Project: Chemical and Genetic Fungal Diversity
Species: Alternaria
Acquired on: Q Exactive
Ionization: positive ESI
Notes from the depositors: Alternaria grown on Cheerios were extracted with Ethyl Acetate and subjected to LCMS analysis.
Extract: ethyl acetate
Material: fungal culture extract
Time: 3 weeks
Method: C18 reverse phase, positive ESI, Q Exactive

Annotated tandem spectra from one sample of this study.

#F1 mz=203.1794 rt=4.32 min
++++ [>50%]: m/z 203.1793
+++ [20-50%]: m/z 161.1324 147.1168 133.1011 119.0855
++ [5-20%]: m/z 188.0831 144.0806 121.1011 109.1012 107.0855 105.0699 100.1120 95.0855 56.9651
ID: Composition C15H23+; not identified further. Confidence 1.00.
Peak formulas, by exact mass: 95.0855 = C7H11+; 105.0699 = C8H9+; 107.0855 = C8H11+; 109.1012 = C8H13+; 119.0855 = C9H11+; 121.1011 = C9H13+; 133.1011 = C10H13+; 147.1168 = C11H15+; 161.1324 = C12H17+; 203.1793 = precursor

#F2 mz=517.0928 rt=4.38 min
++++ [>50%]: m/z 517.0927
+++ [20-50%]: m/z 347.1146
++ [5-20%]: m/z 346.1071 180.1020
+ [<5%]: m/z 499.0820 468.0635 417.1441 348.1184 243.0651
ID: C18H20Cl2FN8O5+ fits the precursor and fragments; [M+H]+ of C18H19Cl2FN8O5. Structure not assigned.
Peak formulas, by exact mass: 417.1441 = C17H18FN8O4+; 468.0635 = C17H15Cl2FN8O3+•; 499.0820 = C18H18Cl2FN8O4+; 517.0927 = precursor

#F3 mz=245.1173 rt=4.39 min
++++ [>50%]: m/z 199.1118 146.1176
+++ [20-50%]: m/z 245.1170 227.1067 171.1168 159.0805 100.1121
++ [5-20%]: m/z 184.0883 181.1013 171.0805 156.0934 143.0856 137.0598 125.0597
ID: Composition C15H17O3+; not identified further. Confidence 1.00.
Peak formulas, by exact mass: 125.0597 = C7H9O2+; 137.0598 = C8H9O2+; 143.0856 = C11H11+; 159.0805 = C11H11O+; 171.0805 = C12H11O+; 171.1168 = C13H15+; 181.1013 = C14H13+; 184.0883 = C13H12O+•; 199.1118 = C14H15O+; 227.1067 = C15H15O2+; 245.1170 = precursor

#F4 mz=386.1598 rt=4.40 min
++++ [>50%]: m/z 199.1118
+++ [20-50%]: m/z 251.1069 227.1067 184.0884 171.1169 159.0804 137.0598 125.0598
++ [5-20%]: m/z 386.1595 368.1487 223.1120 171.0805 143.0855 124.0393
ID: Likely formula C21H23NO6 ([M+H]+, ion C21H24NO6+). Confidence 0.84.
Peak formulas, by exact mass: 124.0393 = C6H6NO2+; 125.0598 = C7H9O2+; 137.0598 = C8H9O2+; 143.0855 = C11H11+; 159.0804 = C11H11O+; 171.0805 = C12H11O+; 171.1169 = C13H15+; 184.0884 = C13H12O+•; 199.1118 = C14H15O+; 223.1120 = C16H15O+; 227.1067 = C15H15O2+; 251.1069 = C17H15O2+; 368.1487 = C21H22NO5+; 386.1595 = precursor

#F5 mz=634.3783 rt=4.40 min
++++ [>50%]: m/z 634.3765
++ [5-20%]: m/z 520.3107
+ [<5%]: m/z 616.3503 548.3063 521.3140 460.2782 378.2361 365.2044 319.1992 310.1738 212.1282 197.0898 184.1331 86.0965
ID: Likely formula C30H53N5O8 ([M+Na]+, ion C30H53N5NaO8+). Class: Peptidomimetics. Confidence 0.98.
Peak formulas, by exact mass: 86.0965 = C5H12N+; 184.1331 = C10H18NO2+; 197.0898 = C7H14N2NaO3+; 212.1282 = C11H18NO3+; 310.1738 = C13H25N3NaO4+; 319.1992 = C16H28N2NaO3+; 634.3765 = precursor

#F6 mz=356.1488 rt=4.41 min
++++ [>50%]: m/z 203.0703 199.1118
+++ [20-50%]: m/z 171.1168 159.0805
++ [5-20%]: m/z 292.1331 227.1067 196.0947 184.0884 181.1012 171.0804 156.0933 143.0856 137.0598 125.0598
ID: Composition C20H22NO5+; not identified further. Confidence 1.00.
Peak formulas, by exact mass: 125.0598 = C7H9O2+; 137.0598 = C8H9O2+; 143.0856 = C11H11+; 156.0933 = C12H12+•; 159.0805 = C11H11O+; 171.0804 = C12H11O+; 171.1168 = C13H15+; 181.1012 = C14H13+; 184.0884 = C13H12O+•; 199.1118 = C14H15O+; 203.0703 = C12H11O3+; 227.1067 = C15H15O2+; 292.1331 = C19H18NO2+

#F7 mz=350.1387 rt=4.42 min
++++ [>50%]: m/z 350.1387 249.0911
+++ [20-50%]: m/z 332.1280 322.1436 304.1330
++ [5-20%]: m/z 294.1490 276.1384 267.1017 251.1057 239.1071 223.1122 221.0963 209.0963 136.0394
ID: Composition C21H20NO4+; not identified further. Confidence 1.00.
Peak formulas, by exact mass: 136.0394 = C7H6NO2+; 209.0963 = C15H13O+; 221.0963 = C16H13O+; 223.1122 = C16H15O+; 239.1071 = C16H15O2+; 249.0911 = C17H13O2+; 251.1057 = C17H15O2+; 267.1017 = C17H15O3+; 276.1384 = C19H18NO+; 294.1490 = C19H20NO2+; 304.1330 = C20H18NO2+; 322.1436 = C20H20NO3+; 332.1280 = C21H18NO3+; 350.1387 = precursor

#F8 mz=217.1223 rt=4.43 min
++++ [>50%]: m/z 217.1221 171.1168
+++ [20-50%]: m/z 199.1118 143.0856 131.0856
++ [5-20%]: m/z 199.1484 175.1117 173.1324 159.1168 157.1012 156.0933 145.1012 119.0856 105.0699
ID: Composition C14H17O2+; not identified further. Confidence 1.00.
Peak formulas, by exact mass: 105.0699 = C8H9+; 119.0856 = C9H11+; 131.0856 = C10H11+; 143.0856 = C11H11+; 145.1012 = C11H13+; 156.0933 = C12H12+•; 157.1012 = C12H13+; 159.1168 = C12H15+; 171.1168 = C13H15+; 173.1324 = C13H17+; 175.1117 = C12H15O+; 199.1118 = C14H15O+; 217.1221 = precursor

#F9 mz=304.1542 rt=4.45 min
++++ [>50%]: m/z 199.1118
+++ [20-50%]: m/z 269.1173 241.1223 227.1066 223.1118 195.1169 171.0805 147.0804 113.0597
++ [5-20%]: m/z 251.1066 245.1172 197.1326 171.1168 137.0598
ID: Composition C17H22NO4+; not identified further. Confidence 1.00.
Peak formulas, by exact mass: 113.0597 = C6H9O2+; 137.0598 = C8H9O2+; 147.0804 = C10H11O+; 171.0805 = C12H11O+; 171.1168 = C13H15+; 195.1169 = C15H15+; 197.1326 = C15H17+; 199.1118 = C14H15O+; 223.1118 = C16H15O+; 227.1066 = C15H15O2+; 241.1223 = C16H17O2+; 245.1172 = C15H17O3+; 251.1066 = C17H15O2+; 269.1173 = C17H17O3+

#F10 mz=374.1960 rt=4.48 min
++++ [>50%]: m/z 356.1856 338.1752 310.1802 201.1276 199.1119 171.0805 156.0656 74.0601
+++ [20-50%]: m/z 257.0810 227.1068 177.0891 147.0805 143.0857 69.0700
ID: Likely formula C21H27NO5 ([M+H]+, ion C21H28NO5+). Confidence 0.84.
Peak formulas, by exact mass: 69.0700 = C5H9+; 74.0601 = C3H8NO+; 143.0857 = C11H11+; 147.0805 = C10H11O+; 156.0656 = C7H10NO3+; 171.0805 = C12H11O+; 199.1119 = C14H15O+; 201.1276 = C14H17O+; 227.1068 = C15H15O2+; 257.0810 = C15H13O4+; 310.1802 = C20H24NO2+; 338.1752 = C21H24NO3+; 356.1856 = C21H26NO4+

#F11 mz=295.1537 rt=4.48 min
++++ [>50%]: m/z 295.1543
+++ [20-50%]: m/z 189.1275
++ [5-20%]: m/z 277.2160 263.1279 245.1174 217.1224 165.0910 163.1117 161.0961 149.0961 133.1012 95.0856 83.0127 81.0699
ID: Composition C16H23O5+; not identified further. Confidence 0.97.
Peak formulas, by exact mass: 81.0699 = C6H9+; 83.0127 = C4H3O2+; 95.0856 = C7H11+; 133.1012 = C10H13+; 149.0961 = C10H13O+; 161.0961 = C11H13O+; 163.1117 = C11H15O+; 165.0910 = C10H13O2+; 189.1275 = C13H17O+; 217.1224 = C14H17O2+; 245.1174 = C15H17O3+; 263.1279 = C15H19O4+; 295.1543 = precursor

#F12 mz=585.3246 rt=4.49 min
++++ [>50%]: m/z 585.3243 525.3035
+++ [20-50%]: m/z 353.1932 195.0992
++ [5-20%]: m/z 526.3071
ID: Likely formula C28H50O11 ([M+Na]+, ion C28H50NaO11+). Class: Prenol lipids. Confidence 0.99.
Peak formulas, by exact mass: 195.0992 = C9H16NaO3+; 353.1932 = C17H30NaO6+; 525.3035 = C26H46NaO9+; 585.3243 = precursor

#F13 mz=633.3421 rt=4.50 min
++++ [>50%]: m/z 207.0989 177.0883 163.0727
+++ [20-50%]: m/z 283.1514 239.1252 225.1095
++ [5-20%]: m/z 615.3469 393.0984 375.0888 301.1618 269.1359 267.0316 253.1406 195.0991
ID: Unknown.

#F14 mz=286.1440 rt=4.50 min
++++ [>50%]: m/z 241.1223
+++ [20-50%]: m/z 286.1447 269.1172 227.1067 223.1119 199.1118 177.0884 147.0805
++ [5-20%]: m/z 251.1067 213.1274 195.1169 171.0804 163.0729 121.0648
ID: Composition C17H20NO3+; not identified further. Confidence 0.99.
Peak formulas, by exact mass: 121.0648 = C8H9O+; 147.0805 = C10H11O+; 171.0804 = C12H11O+; 195.1169 = C15H15+; 199.1118 = C14H15O+; 213.1274 = C15H17O+; 223.1119 = C16H15O+; 227.1067 = C15H15O2+; 241.1223 = C16H17O2+; 251.1067 = C17H15O2+; 269.1172 = C17H17O3+; 286.1447 = precursor

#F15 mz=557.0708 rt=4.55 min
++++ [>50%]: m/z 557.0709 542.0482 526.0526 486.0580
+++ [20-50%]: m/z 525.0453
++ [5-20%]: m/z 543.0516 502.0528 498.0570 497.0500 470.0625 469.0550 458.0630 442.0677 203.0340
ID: Likely formula C29H16O12 ([M+H]+, ion C29H17O12+). Confidence 0.90.
Possible structures for C29H16O12 [M+H]+ (probability): Morakotin D, COc1cc(O)c2c(c1)C(=O)c1c(c(O)cc(O)c1-c1c(O)cc(O)c3c1C(=O)c1cc(O)cc(O)c1C3=O)C2=O, p=7%; COc1c2c(cc(O)c1-c1c(O)cc3c(c1O)C(=O)c1c(O)cc(O)cc1C3=O)C(=O)c1cc(O)cc(O)c1C2=O (in silico), p=6%; COc1cc(O)c2c(c1-c1c(O)cc(O)c3c1C(=O)c1cc(O)cc(O)c1C3=O)C(=O)c1cc(O)cc(O)c1C2=O (in silico), p=3%; something else, p=84%
Peak formulas, by exact mass: 203.0340 = C11H7O4+; 442.0677 = C25H14O8+•; 458.0630 = C25H14O9+•; 470.0625 = C26H14O9+•; 486.0580 = C26H14O10+•; 498.0570 = C27H14O10+•; 502.0528 = C26H14O11+•; 557.0709 = precursor

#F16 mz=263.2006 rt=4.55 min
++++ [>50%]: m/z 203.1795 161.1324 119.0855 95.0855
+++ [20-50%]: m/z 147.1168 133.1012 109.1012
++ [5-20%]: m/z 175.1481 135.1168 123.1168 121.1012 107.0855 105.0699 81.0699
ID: Composition C17H27O2+; not identified further. Class: Prenol lipids. Confidence 1.00.
Peak formulas, by exact mass: 81.0699 = C6H9+; 95.0855 = C7H11+; 105.0699 = C8H9+; 107.0855 = C8H11+; 109.1012 = C8H13+; 119.0855 = C9H11+; 121.1012 = C9H13+; 123.1168 = C9H15+; 133.1012 = C10H13+; 135.1168 = C10H15+; 147.1168 = C11H15+; 161.1324 = C12H17+; 175.1481 = C13H19+; 203.1795 = C15H23+

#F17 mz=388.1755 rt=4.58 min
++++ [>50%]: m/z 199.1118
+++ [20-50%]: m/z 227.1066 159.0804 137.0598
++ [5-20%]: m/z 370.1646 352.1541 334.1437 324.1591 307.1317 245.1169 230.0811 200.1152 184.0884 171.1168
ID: Likely formula C21H25NO6 ([M+H]+, ion C21H26NO6+). Confidence 0.96.
Possible structures for C21H25NO6 [M+H]+ (probability): CC=C(C=C(C)C=CC=CC=C(C)C(=O)C1C(=O)NC2(O)CCOC12)C(=O)O, p=20%; CC=C(C=C(C)C=CC=CC=C(C)C(=O)C12OC1C(C)(O)NC2=O)C(=O)OC (in silico), p=4%; something else, p=76%
Peak formulas, by exact mass: 137.0598 = C8H9O2+; 159.0804 = C11H11O+; 171.1168 = C13H15+; 184.0884 = C13H12O+•; 199.1118 = C14H15O+; 227.1066 = C15H15O2+; 230.0811 = C13H12NO3+; 245.1169 = C15H17O3+; 307.1317 = C20H19O3+; 324.1591 = C20H22NO3+; 334.1437 = C21H20NO3+; 352.1541 = C21H22NO4+; 370.1646 = C21H24NO5+

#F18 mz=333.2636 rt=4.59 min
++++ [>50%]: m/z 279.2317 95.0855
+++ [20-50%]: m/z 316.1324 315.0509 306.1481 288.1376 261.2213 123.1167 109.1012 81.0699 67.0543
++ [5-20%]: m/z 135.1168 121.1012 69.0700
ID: Likely formula C18H36O5 ([M+H]+, ion C18H37O5+). Confidence 0.94.
Possible structures for C18H36O5 [M+H]+ (probability): CCCCCC(O)C(O)CC(O)CCCCCCCCC(=O)O (in silico), p=5%; 9,10,13-trihydroxystearic acid, CCCCCC(O)CCC(O)C(O)CCCCCCCC(=O)O, p=4%; 9,12,13-trihydroxyoctadecanoic acid, CCCCCC(O)C(O)CCC(O)CCCCCCCC(=O)O (in silico), p=3%; something else, p=88%
Peak formulas, by exact mass: 67.0543 = C5H7+; 69.0700 = C5H9+; 81.0699 = C6H9+; 95.0855 = C7H11+; 109.1012 = C8H13+; 121.1012 = C9H13+; 123.1167 = C9H15+; 135.1168 = C10H15+; 261.2213 = C18H29O+; 279.2317 = C18H31O2+

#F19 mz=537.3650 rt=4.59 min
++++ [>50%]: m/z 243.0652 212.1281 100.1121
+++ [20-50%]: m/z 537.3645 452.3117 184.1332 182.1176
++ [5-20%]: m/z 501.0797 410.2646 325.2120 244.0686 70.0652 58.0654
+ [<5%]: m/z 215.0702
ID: Likely formula C28H48N4O6 ([M+H]+, ion C28H49N4O6+). Class: Peptidomimetics. Confidence 0.91.
Peak formulas, by exact mass: 58.0654 = C3H8N+; 70.0652 = C4H8N+; 100.1121 = C6H14N+; 182.1176 = C10H16NO2+; 184.1332 = C10H18NO2+; 212.1281 = C11H18NO3+; 215.0702 = C13H11O3+; 243.0652 = C14H11O4+; 325.2120 = C17H29N2O4+; 410.2646 = C21H36N3O5+; 452.3117 = C24H42N3O5+; 537.3645 = precursor

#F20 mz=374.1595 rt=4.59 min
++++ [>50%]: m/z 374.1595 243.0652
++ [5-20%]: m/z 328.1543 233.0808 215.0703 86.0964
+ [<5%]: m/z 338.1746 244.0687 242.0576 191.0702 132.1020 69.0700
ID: Tentative composition C20H24NO6+. Confidence 0.59.
Peak formulas, by exact mass: 69.0700 = C5H9+; 86.0964 = C5H12N+; 132.1020 = C6H14NO2+; 191.0702 = C11H11O3+; 215.0703 = C13H11O3+; 233.0808 = C13H13O4+; 243.0652 = C14H11O4+; 328.1543 = C19H22NO4+; 374.1595 = precursor
